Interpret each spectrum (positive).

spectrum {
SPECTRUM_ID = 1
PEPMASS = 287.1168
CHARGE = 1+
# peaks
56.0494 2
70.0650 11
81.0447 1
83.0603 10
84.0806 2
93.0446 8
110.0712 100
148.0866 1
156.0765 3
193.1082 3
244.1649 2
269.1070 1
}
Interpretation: C11H19N4O3S+; most likely C11H18N4O3S as [M+H]+. No structure assigned. RT 9.8 min. Energy setting: 50.
Candidates for C11H18N4O3S [M+H]+, with the chance of each: 0.30 Histidylmethionine, CSCCC(NC(=O)C(N)Cc1c[nH]cn1)C(=O)O; 0.05 methionylhistidine, CSCCC(N)C(=O)NC(Cc1cnc[nH]1)C(=O)O; 0.65 not listed
Peaks: 70.0650 C4H8N+; 83.0603 C4H7N2+; 93.0446 C5H5N2+; 110.0712 C5H8N3+

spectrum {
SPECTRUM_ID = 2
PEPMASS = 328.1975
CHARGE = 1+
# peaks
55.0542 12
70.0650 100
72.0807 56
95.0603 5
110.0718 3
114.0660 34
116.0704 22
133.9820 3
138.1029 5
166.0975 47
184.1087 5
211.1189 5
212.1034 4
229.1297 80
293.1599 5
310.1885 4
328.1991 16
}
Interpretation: Ion formula C14H26N5O4+; adduct and structure open. Likely class: Carboxylic acids and derivatives. RT 9.8 min. Energy setting: 50.
Peaks: 55.0542 C4H7+; 70.0650 C4H8N+; 72.0807 C4H10N+; 95.0603 C5H7N2+; 114.0660 C4H8N3O+; 116.0704 C5H10NO2+; 138.1029 C7H12N3+; 166.0975 C8H12N3O+; 184.1087 C8H14N3O2+; 211.1189 C9H15N4O2+; 212.1034 C9H14N3O3+; 229.1297 C9H17N4O3+; 293.1599 C14H21N4O3+; 328.1991 C14H26N5O4+ precursor

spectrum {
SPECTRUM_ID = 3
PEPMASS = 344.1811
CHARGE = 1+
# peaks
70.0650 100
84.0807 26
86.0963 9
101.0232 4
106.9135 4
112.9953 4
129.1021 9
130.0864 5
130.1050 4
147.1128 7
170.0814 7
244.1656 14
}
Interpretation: C15H26N3O6+; most likely C15H25N3O6 as [M+H]+. No structure assigned. RT 9.8 min. Energy setting: 50.
Candidates for C15H25N3O6 [M+H]+, with the chance of each: 0.13 NCCCCC(NC(=O)C1CCCN1C(=O)CCC(=O)O)C(=O)O (in silico); 0.87 not listed
Peaks: 70.0650 C4H8N+; 84.0807 C5H10N+; 86.0963 C5H12N+; 101.0232 C4H5O3+; 129.1021 C6H13N2O+; 130.0864 C6H12NO2+; 147.1128 C6H15N2O2+; 170.0814 C8H12NO3+; 244.1656 C11H22N3O3+

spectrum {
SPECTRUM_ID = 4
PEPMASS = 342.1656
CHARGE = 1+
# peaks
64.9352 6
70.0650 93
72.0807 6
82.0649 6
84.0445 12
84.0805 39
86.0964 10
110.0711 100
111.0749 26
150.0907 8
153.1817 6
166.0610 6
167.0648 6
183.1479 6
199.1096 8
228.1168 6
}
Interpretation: C15H24N3O6+; most likely C15H23N3O6 as [M+H]+. No structure assigned. RT 9.8 min. Energy setting: 50.
Peaks: 70.0650 C4H8N+; 72.0807 C4H10N+; 82.0649 C5H8N+; 84.0445 C4H6NO+; 84.0805 C5H10N+; 86.0964 C5H12N+; 110.0711 C5H8N3+; 150.0907 C9H12NO+; 166.0610 C7H8N3O2+

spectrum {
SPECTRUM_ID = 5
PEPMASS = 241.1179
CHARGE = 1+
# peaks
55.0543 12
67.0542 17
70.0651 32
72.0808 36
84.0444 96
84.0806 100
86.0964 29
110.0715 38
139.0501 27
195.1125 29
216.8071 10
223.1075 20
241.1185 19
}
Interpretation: Ion formula C11H17N2O4+; adduct and structure open. Likely class: Carboxylic acids and derivatives. RT 9.8 min. Energy setting: 50.
Peaks: 55.0543 C4H7+; 67.0542 C5H7+; 70.0651 C4H8N+; 72.0808 C4H10N+; 84.0444 C4H6NO+; 84.0806 C5H10N+; 86.0964 C5H12N+; 139.0501 C6H7N2O2+; 195.1125 C10H15N2O2+; 223.1075 C11H15N2O3+; 241.1185 C11H17N2O4+ precursor

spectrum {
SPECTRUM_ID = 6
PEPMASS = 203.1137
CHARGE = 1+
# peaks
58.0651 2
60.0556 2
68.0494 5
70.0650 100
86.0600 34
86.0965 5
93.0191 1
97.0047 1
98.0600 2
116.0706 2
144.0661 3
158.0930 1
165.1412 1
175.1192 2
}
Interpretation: Ion formula C7H15N4O3+; adduct and structure open. Likely class: Carboxylic acids and derivatives. RT 9.8 min. Energy setting: 50.
Peaks: 68.0494 C4H6N+; 70.0650 C4H8N+; 86.0600 C4H8NO+; 86.0965 C5H12N+

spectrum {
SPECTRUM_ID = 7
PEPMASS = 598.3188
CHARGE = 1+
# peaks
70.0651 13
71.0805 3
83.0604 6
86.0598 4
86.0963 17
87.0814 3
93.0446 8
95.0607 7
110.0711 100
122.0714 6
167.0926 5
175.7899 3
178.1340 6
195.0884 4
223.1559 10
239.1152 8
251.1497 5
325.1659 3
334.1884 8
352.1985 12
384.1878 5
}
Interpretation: C26H44N7O9+; most likely C26H43N7O9 as [M+H]+. No structure assigned. Likely class: Polypeptides. RT 9.8 min. Energy setting: 50.
Peaks: 70.0651 C4H8N+; 83.0604 C4H7N2+; 86.0598 C4H8NO+; 86.0963 C5H12N+; 93.0446 C5H5N2+; 95.0607 C5H7N2+; 110.0711 C5H8N3+; 122.0714 C6H8N3+; 167.0926 C7H11N4O+; 178.1340 C10H16N3+; 195.0884 C8H11N4O2+; 223.1559 C11H19N4O+; 352.1985 C16H26N5O4+; 384.1878 C16H26N5O6+

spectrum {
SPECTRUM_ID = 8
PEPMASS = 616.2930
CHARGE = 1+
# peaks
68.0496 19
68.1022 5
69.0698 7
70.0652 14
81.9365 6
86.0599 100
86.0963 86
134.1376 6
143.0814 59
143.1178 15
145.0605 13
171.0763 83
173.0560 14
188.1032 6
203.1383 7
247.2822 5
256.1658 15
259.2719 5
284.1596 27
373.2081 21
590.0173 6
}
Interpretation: C25H42N7O11+; most likely C25H41N7O11 as [M+H]+. No structure assigned. Likely class: Carboxylic acids and derivatives. RT 9.9 min. Energy setting: 50.
Peaks: 68.0496 C4H6N+; 69.0698 C5H9+; 70.0652 C4H8N+; 86.0599 C4H8NO+; 86.0963 C5H12N+; 143.0814 C6H11N2O2+; 143.1178 C7H15N2O+; 145.0605 C5H9N2O3+; 171.0763 C7H11N2O3+; 188.1032 C7H14N3O3+; 203.1383 C9H19N2O3+; 256.1658 C12H22N3O3+; 284.1596 C13H22N3O4+; 373.2081 C16H29N4O6+

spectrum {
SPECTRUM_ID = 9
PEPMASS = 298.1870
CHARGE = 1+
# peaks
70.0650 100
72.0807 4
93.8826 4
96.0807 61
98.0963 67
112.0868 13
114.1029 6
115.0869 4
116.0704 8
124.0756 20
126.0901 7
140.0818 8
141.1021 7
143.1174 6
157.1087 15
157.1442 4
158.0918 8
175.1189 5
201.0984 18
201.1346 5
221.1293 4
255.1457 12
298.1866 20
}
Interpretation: Ion formula C13H24N5O3+; adduct and structure open. Likely class: Carboxylic acids and derivatives. RT 9.9 min. Energy setting: 50.
Peaks: 70.0650 C4H8N+; 72.0807 C4H10N+; 96.0807 C6H10N+; 98.0963 C6H12N+; 112.0868 C5H10N3+; 114.1029 C5H12N3+; 115.0869 C5H11N2O+; 116.0704 C5H10NO2+; 124.0756 C7H10NO+; 140.0818 C6H10N3O+; 141.1021 C7H13N2O+; 143.1174 C7H15N2O+; 157.1087 C6H13N4O+; 157.1442 C7H17N4+; 158.0918 C6H12N3O2+; 175.1189 C6H15N4O2+; 201.0984 C7H13N4O3+; 201.1346 C8H17N4O2+; 255.1457 C11H19N4O3+; 298.1866 C13H24N5O3+ precursor

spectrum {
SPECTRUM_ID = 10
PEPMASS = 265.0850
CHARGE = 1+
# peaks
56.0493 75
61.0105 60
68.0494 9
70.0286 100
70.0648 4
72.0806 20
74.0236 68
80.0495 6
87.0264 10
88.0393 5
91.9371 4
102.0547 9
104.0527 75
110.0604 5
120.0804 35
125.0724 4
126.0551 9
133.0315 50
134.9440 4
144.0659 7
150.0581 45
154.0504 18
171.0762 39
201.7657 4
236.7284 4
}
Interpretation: Ion formula C9H17N2O5S+; adduct and structure open. RT 9.9 min. Energy setting: 50.
Peaks: 56.0493 C3H6N+; 61.0105 C2H5S+; 68.0494 C4H6N+; 70.0286 C3H4NO+; 72.0806 C4H10N+; 74.0236 C2H4NO2+; 80.0495 C5H6N+; 87.0264 C4H7S+; 88.0393 C3H6NO2+; 102.0547 C4H8NO2+; 104.0527 C4H10NS+; 110.0604 C6H8NO+; 120.0804 C8H10N+; 126.0551 C6H8NO2+; 133.0315 C5H9O2S+; 144.0659 C6H10NO3+; 150.0581 C5H12NO2S+; 154.0504 C7H8NO3+; 171.0762 C7H11N2O3+

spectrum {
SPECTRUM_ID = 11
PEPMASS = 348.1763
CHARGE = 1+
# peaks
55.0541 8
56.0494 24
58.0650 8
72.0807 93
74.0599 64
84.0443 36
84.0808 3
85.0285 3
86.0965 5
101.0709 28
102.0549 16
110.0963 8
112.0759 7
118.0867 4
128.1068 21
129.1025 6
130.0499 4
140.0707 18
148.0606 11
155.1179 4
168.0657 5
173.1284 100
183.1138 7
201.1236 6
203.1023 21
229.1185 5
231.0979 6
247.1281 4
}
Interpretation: C14H26N3O7+; most likely C14H25N3O7 as [M+H]+. No structure assigned. RT 9.9 min. Energy setting: 50.
Candidates for C14H25N3O7 [M+H]+, with the chance of each: 0.43 Thr-Val-Glu, CC(C)C(NC(=O)C(N)C(C)O)C(=O)NC(CCC(=O)O)C(=O)O; 0.57 not listed
Peaks: 55.0541 C4H7+; 56.0494 C3H6N+; 58.0650 C3H8N+; 72.0807 C4H10N+; 74.0599 C3H8NO+; 84.0443 C4H6NO+; 86.0965 C5H12N+; 101.0709 C4H9N2O+; 102.0549 C4H8NO2+; 110.0963 C7H12N+; 112.0759 C6H10NO+; 128.1068 C7H14NO+; 129.1025 C6H13N2O+; 130.0499 C5H8NO3+; 140.0707 C7H10NO2+; 148.0606 C5H10NO4+; 168.0657 C8H10NO3+; 173.1284 C8H17N2O2+; 201.1236 C9H17N2O3+; 203.1023 C8H15N2O4+; 229.1185 C10H17N2O4+; 231.0979 C9H15N2O5+

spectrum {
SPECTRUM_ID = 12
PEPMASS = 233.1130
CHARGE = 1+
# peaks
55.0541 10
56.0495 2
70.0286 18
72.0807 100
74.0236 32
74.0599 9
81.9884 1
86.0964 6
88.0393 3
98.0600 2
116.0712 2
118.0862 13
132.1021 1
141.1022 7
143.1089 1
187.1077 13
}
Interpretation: Formula C9H16N2O5, ion [M+H]+. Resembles Aspartyl-Valine (CC(C)C(NC(=O)C(N)CC(=O)O)C(=O)O) but not peak for peak; possibly an isomer. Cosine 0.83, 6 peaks. RT 9.9 min. Energy setting: 50.
Peaks: 70.0286 C3H4NO+; 72.0807 C4H10N+; 74.0236 C2H4NO2+; 118.0862 C5H12NO2+; 141.1022 C7H13N2O+; 187.1077 C8H15N2O3+

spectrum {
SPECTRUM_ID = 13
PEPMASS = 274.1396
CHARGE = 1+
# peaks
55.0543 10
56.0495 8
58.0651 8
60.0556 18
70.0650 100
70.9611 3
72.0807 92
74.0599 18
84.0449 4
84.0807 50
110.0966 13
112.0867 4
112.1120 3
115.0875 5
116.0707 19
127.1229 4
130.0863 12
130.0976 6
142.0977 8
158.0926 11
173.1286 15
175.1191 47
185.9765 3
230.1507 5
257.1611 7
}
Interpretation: C11H20N3O5+; most likely C11H19N3O5 as [M+H]+. No structure assigned. RT 9.9 min. Energy setting: 50.
Peaks: 55.0543 C4H7+; 56.0495 C3H6N+; 58.0651 C3H8N+; 70.0650 C4H8N+; 72.0807 C4H10N+; 74.0599 C3H8NO+; 84.0807 C5H10N+; 110.0966 C7H12N+; 112.0867 C5H10N3+; 115.0875 C5H11N2O+; 116.0707 C5H10NO2+; 130.0863 C6H12NO2+; 130.0976 C5H12N3O+; 142.0977 C6H12N3O+; 158.0926 C6H12N3O2+; 173.1286 C8H17N2O2+; 230.1507 C10H20N3O3+

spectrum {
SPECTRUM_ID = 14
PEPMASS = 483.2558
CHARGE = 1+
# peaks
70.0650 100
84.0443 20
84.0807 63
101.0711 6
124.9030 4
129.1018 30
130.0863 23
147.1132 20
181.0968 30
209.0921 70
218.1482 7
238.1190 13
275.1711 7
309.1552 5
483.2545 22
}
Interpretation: C21H35N6O7+; most likely C21H34N6O7 as [M+H]+. No structure assigned. Likely class: Polypeptides. RT 10.0 min. Energy setting: 50.
Candidates for C21H34N6O7 [M+H]+, with the chance of each: 0.21 CC(NC(=O)CNC(=O)C1CCCN1C(=O)C1CCC(=O)N1)C(=O)NC(CCCCN)C(=O)O (in silico); 0.79 not listed
Peaks: 70.0650 C4H8N+; 84.0443 C4H6NO+; 84.0807 C5H10N+; 101.0711 C4H9N2O+; 129.1018 C6H13N2O+; 130.0863 C6H12NO2+; 147.1132 C6H15N2O2+; 181.0968 C9H13N2O2+; 209.0921 C10H13N2O3+; 238.1190 C11H16N3O3+; 275.1711 C11H23N4O4+; 309.1552 C14H21N4O4+; 483.2545 C21H35N6O7+ precursor

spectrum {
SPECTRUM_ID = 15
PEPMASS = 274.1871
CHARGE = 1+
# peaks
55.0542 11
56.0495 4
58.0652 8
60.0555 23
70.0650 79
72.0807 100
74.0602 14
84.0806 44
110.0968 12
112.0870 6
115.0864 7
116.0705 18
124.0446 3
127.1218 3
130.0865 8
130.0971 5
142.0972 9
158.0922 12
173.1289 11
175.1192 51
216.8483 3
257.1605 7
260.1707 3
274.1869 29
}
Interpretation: C11H23N5O3, [M+H]+: Valylarginine or an isomer (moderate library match). CC(C)C(N)C(=O)NC(CCCN=C(N)N)C(=O)O. Belongs to Organic acids and derivatives > Carboxylic acids and derivatives. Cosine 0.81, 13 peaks. RT 10.0 min. Energy setting: 50.
Peaks: 55.0542 C4H7+; 70.0650 C4H8N+; 72.0807 C4H10N+; 84.0806 C5H10N+; 112.0870 C5H10N3+; 115.0864 C5H11N2O+; 116.0705 C5H10NO2+; 130.0971 C5H12N3O+; 142.0972 C6H12N3O+; 158.0922 C6H12N3O2+; 175.1192 C6H15N4O2+; 257.1605 C11H21N4O3+; 274.1869 C11H24N5O3+ precursor

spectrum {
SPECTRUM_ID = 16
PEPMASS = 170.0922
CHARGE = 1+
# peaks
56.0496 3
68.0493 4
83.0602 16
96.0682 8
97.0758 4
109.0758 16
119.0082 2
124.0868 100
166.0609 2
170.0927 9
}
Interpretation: Putatively 1-Methyl-L-histidine (C7H11N3O2, [M+H]+): Cn1cnc(CC(N)C(=O)O)c1 Ambiguous: alpha-Methylhistidine (CC(N)(Cc1c[nH]cn1)C(=O)O) fits too. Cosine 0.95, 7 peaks. RT 10.0 min. Energy setting: 50.
Peaks: 68.0493 C4H6N+; 83.0602 C4H7N2+; 97.0758 C5H9N2+; 109.0758 C6H9N2+; 124.0868 C6H10N3+; 170.0927 C7H12N3O2+ precursor

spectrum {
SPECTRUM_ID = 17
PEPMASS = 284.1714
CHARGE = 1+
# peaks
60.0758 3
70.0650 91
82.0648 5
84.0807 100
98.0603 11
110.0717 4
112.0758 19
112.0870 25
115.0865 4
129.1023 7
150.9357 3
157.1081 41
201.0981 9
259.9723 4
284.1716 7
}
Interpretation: Ion formula C12H22N5O3+; adduct and structure open. RT 10.0 min. Energy setting: 50.
Peaks: 70.0650 C4H8N+; 82.0648 C5H8N+; 84.0807 C5H10N+; 98.0603 C5H8NO+; 112.0758 C6H10NO+; 112.0870 C5H10N3+; 129.1023 C6H13N2O+; 157.1081 C6H13N4O+; 201.0981 C7H13N4O3+; 284.1716 C12H22N5O3+ precursor

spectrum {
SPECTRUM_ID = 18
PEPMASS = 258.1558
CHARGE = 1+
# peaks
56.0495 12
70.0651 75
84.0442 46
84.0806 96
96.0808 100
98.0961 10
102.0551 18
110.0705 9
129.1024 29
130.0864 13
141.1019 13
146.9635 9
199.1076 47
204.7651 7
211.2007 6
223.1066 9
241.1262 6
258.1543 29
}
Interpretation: Ion formula probably C10H20N5O3+. Likely class: Carboxylic acids and derivatives. RT 10.1 min. Energy setting: 50.
Peaks: 56.0495 C3H6N+; 70.0651 C4H8N+; 84.0442 C4H6NO+; 84.0806 C5H10N+; 96.0808 C6H10N+; 98.0961 C6H12N+; 102.0551 C4H8NO2+; 110.0705 C5H8N3+; 129.1024 C6H13N2O+; 130.0864 C6H12NO2+; 141.1019 C7H13N2O+; 199.1076 C9H15N2O3+; 258.1543 C10H20N5O3+ precursor

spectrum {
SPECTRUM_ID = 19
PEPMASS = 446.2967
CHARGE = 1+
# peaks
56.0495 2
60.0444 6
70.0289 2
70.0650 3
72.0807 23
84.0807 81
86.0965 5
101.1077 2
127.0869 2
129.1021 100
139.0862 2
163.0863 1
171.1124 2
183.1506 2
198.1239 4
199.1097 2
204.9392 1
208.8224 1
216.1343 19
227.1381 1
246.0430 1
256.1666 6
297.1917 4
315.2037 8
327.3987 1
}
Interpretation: C20H40N5O6+; most likely C20H39N5O6 as [M+H]+. No structure assigned. RT 10.1 min. Energy setting: 50.
Peaks: 60.0444 C2H6NO+; 72.0807 C4H10N+; 84.0807 C5H10N+; 86.0965 C5H12N+; 129.1021 C6H13N2O+; 216.1343 C9H18N3O3+; 297.1917 C14H25N4O3+

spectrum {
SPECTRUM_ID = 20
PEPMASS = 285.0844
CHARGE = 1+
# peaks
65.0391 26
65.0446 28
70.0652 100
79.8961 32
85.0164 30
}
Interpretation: C10H18KN2O5+; most likely C10H18N2O5 as [M+K]+. No structure assigned. Likely class: Carboxylic acids and derivatives. Another ion of the same compound would help confirm this. RT 10.1 min. Energy setting: 50.
Peaks: 65.0391 C5H5+; 70.0652 C4H8N+

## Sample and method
Source: Escherichia coli
Acquired on: Thermo Orbitrap Exploris 240
Material: culture supernatant
Dose: 4x MIC
Strain: clinical isolate
Time: 2 h
Title: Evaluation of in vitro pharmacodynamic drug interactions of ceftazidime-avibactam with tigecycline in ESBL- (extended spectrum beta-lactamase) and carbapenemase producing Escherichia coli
